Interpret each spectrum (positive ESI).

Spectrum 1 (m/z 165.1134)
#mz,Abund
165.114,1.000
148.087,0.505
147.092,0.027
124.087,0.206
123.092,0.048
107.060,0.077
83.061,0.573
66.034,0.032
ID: Ion formula C8H13N4+; adduct and structure open. (p = 1.00). It comes off at 612 s.
Peaks:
  66.034 = C4H4N+ loss of C4H9N3
  83.061 = C4H7N2+ loss of C4H6N2
  107.060 = C6H7N2+ loss of C2H6N2
  123.092 = C7H11N2+ loss of CH2N2
  124.087 = C6H10N3+ loss of C2H3N
  148.087 = C8H10N3+ loss of NH3
  165.114 = C8H13N4+ precursor

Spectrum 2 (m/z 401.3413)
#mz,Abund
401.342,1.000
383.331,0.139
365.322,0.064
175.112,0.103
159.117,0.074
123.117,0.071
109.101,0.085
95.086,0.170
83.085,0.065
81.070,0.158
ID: Ion formula C27H45O2+; adduct and structure open. Likely class: Steroids and steroid derivatives. (p = 1.00). It comes off at 427 s.
Peaks:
  81.070 = C6H9+
  83.085 = C6H11+
  95.086 = C7H11+
  109.101 = C8H13+
  123.117 = C9H15+
  159.117 = C12H15+
  175.112 = C12H15O+
  383.331 = C27H43O+ loss of H2O
  401.342 = C27H45O2+ precursor

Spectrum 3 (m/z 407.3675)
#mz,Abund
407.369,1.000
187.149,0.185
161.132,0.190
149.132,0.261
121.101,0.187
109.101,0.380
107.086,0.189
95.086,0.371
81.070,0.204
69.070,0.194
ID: Ion formula C30H47+; adduct and structure open. (p = 0.97). It comes off at 418 s.
Peaks:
  69.070 = C5H9+
  81.070 = C6H9+
  95.086 = C7H11+
  107.086 = C8H11+
  109.101 = C8H13+
  121.101 = C9H13+
  149.132 = C11H17+
  161.132 = C12H17+
  187.149 = C14H19+
  407.369 = C30H47+ precursor

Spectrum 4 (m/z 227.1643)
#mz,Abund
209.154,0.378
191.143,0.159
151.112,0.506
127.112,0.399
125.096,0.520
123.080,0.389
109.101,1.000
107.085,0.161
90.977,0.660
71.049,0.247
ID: Ion formula C13H23O3+; adduct and structure open. (p = 1.00). It comes off at 405 s.
Peaks:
  71.049 = C4H7O+
  107.085 = C8H11+
  109.101 = C8H13+
  123.080 = C8H11O+
  125.096 = C8H13O+
  127.112 = C8H15O+
  151.112 = C10H15O+ loss of C3H8O2
  191.143 = C13H19O+ loss of 2 H2O
  209.154 = C13H21O2+ loss of H2O

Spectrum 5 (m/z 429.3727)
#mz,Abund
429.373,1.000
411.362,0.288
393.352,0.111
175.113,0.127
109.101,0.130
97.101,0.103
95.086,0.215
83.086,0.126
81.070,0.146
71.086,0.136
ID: Ion formula C29H49O2+; adduct and structure open. Likely class: Steroids and steroid derivatives. (p = 1.00). It comes off at 445 s.
Peaks:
  71.086 = C5H11+
  81.070 = C6H9+
  83.086 = C6H11+
  95.086 = C7H11+
  97.101 = C7H13+
  109.101 = C8H13+
  393.352 = C29H45+ loss of 2 H2O
  411.362 = C29H47O+ loss of H2O
  429.373 = C29H49O2+ precursor

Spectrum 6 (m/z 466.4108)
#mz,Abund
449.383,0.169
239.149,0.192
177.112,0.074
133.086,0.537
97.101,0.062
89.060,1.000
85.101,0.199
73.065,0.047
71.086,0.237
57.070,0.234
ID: C25H56NO6+; most likely C25H52O6 as [M+NH4]+. No structure assigned. Likely class: Organooxygen compounds. (p = 0.96). It comes off at 403 s.
Peaks:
  57.070 = C4H9+
  71.086 = C5H11+
  73.065 = C4H9O+
  85.101 = C6H13+
  97.101 = C7H13+
  239.149 = C10H23O6+
  449.383 = C25H53O6+ loss of NH3
Candidates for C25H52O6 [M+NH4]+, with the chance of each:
  30% CCCCCCCCCCCCCCCOCCOCCOCCOCCOCCO
  70% none of these

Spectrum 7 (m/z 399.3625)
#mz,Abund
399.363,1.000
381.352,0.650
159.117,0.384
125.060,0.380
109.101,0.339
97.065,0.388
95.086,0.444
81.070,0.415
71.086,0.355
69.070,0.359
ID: C28H47O+; most likely C28H46O as [M+H]+. No structure assigned. (p = 0.81). It comes off at 405 s.
Peaks:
  69.070 = C5H9+
  71.086 = C5H11+
  81.070 = C6H9+
  95.086 = C7H11+
  97.065 = C6H9O+
  109.101 = C8H13+
  159.117 = C12H15+
  381.352 = C28H45+ loss of H2O
  399.363 = C28H47O+ precursor
Candidates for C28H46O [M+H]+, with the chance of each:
  11% ergosta-5,7-dien-3betabeta-ol, CC(C)C(C)CCC(C)C1CCC2C3=CC=C4CC(O)CCC4(C)C3CCC21C
  5% 22-Dihydroergocalciferol, C=C1CCC(O)CC1=CC=C1CCCC2(C)C1CCC2C(C)CCC(C)C(C)C
  84% none of these

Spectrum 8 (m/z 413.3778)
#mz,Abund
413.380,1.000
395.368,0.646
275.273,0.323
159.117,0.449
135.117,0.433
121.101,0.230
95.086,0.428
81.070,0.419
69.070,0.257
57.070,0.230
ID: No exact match. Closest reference: 7alpha-Hydroxycholesterol, CC(C)CCCC(C)C1CCC2C3C(O)C=C4CC(O)CCC4(C)C3CCC12C ([M+H-H2O]+ 385.3465), shifted by +28.0313 (+C2H4). Ion formula C29H49O+. It comes off at 418 s.
Peaks:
  57.070 = C4H9+
  69.070 = C5H9+
  81.070 = C6H9+
  95.086 = C7H11+
  121.101 = C9H13+
  135.117 = C10H15+
  159.117 = C12H15+
  395.368 = C29H47+ loss of H2O
  413.380 = C29H49O+ precursor

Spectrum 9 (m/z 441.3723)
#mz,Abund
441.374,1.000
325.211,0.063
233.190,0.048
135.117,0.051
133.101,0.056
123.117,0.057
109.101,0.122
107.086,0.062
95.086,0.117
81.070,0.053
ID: Ion formula C30H49O2+; adduct and structure open. (p = 1.00). It comes off at 422 s.
Peaks:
  81.070 = C6H9+
  95.086 = C7H11+
  107.086 = C8H11+
  109.101 = C8H13+
  123.117 = C9H15+
  133.101 = C10H13+
  135.117 = C10H15+
  233.190 = C16H25O+
  441.374 = C30H49O2+ precursor
Candidates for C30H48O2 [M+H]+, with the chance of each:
  9% 11-oxo-beta-amyrin, CC1(C)CCC2(C)CCC3(C)C(=CC(=O)C4C5(C)CCC(O)C(C)(C)C5CCC43C)C2C1
  4% 11-oxo-alpha-amyrin, CC1CCC2(C)CCC3(C)C(=CC(=O)C4C5(C)CCC(O)C(C)(C)C5CCC43C)C2C1C
  87% none of these

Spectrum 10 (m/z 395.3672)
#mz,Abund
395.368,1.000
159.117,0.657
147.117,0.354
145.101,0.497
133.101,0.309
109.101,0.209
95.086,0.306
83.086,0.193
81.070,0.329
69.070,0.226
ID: Ion formula C29H47+; adduct and structure open. Likely class: Steroids and steroid derivatives. (p = 0.99). It comes off at 440 s.
Peaks:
  69.070 = C5H9+
  81.070 = C6H9+
  83.086 = C6H11+
  95.086 = C7H11+
  109.101 = C8H13+
  133.101 = C10H13+
  145.101 = C11H13+
  147.117 = C11H15+
  159.117 = C12H15+
  395.368 = C29H47+ precursor

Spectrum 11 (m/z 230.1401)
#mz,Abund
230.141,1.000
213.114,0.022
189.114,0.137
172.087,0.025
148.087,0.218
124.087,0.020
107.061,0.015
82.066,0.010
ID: Ion formula C12H16N5+; adduct and structure open. (p = 1.00). It comes off at 614 s.
Peaks:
  82.066 = C5H8N+
  107.061 = C6H7N2+
  124.087 = C6H10N3+
  148.087 = C8H10N3+ loss of C4H6N2
  172.087 = C10H10N3+ loss of C2H6N2
  189.114 = C10H13N4+ loss of C2H3N
  213.114 = C12H13N4+ loss of NH3
  230.141 = C12H16N5+ precursor

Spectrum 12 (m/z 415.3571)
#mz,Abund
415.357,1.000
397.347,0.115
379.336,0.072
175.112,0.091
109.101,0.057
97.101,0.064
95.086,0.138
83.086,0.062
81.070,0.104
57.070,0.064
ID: C28H47O2+; most likely C28H46O2 as [M+H]+. No structure assigned. Likely class: Steroids and steroid derivatives. (p = 0.91). It comes off at 437 s.
Peaks:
  57.070 = C4H9+
  81.070 = C6H9+
  83.086 = C6H11+
  95.086 = C7H11+
  97.101 = C7H13+
  109.101 = C8H13+
  175.112 = C12H15O+
  379.336 = C28H43+ loss of 2 H2O
  397.347 = C28H45O+ loss of H2O
  415.357 = C28H47O2+ precursor
Candidates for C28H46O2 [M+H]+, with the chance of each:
  15% CC(C)C(C)CCC(C)C1CCC2C3C(C=O)=C4CC(O)CCC4(C)C3CCC12C
  6% 7-Ketocampesterol, CC(C)C(C)CCC(C)C1CCC2C3C(=O)C=C4CC(O)CCC4(C)C3CCC12C
  5% CCC(CCCC1CCC2C3C(=O)C=C4CC(O)CCC4(C)C3CCC12C)C(C)C
  4% CC(C)CCCC(C)C1CCC2C3C(=O)C=C4C(C)(C)OCCC4(C)C3CCC12C
  70% none of these

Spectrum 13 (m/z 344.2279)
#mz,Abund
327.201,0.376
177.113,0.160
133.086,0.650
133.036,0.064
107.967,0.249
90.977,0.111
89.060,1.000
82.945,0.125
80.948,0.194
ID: C14H30O8, seen as [M+NH4]+; assigned to heptaethylene glycol, OCCOCCOCCOCCOCCOCCOCCO. Likely class: Organooxygen compounds. (p = 0.92). It comes off at 613 s.
Peaks:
  89.060 = C4H9O2+ (*CCOCCO)
  133.086 = C6H13O3+ (*CCOCCOCCO)
  177.113 = C8H17O4+ (*CCOCCOCCOCCO)
Candidates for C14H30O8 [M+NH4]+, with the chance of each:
  92% heptaethylene glycol, OCCOCCOCCOCCOCCOCCOCCO
  8% none of these

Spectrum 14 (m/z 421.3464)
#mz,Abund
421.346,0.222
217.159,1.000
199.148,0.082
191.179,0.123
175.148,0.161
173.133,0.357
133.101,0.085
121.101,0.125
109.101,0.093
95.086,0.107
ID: Ion formula C30H45O+; adduct and structure open. Likely class: Prenol lipids. (p = 0.99). It comes off at 448 s.
Peaks:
  95.086 = C7H11+
  109.101 = C8H13+
  121.101 = C9H13+
  133.101 = C10H13+
  173.133 = C13H17+
  175.148 = C13H19+
  191.179 = C14H23+
  199.148 = C15H19+
  217.159 = C15H21O+
  421.346 = C30H45O+ precursor

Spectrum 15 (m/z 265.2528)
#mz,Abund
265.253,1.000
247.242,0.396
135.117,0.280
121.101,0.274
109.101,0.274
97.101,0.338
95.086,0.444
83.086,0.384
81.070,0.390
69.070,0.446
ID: FA 18:1, C18H34O2, [M+H-H2O]+ (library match). Compound class: fatty acid. It comes off at 407 s.
Peaks:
  69.070 = C5H9+
  81.070 = C6H9+
  83.086 = C6H11+
  95.086 = C7H11+
  97.101 = C7H13+
  109.101 = C8H13+
  121.101 = C9H13+
  135.117 = C10H15+
  247.242 = C18H31+ loss of H2O
  265.253 = C18H33O+ precursor

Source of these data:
Organism or sample type: Homo sapiens
MS platform: Q Exactive
Sample: extract: ethanol-water (1:1); method: C18 reverse phase, positive ESI, Q Exactive; material: skin swab; time: day 5; clinical group: Staphylococcus aureus device infection; treatment: bacteriophage therapy with antibiotics
Title: Bacteriophage
Accession: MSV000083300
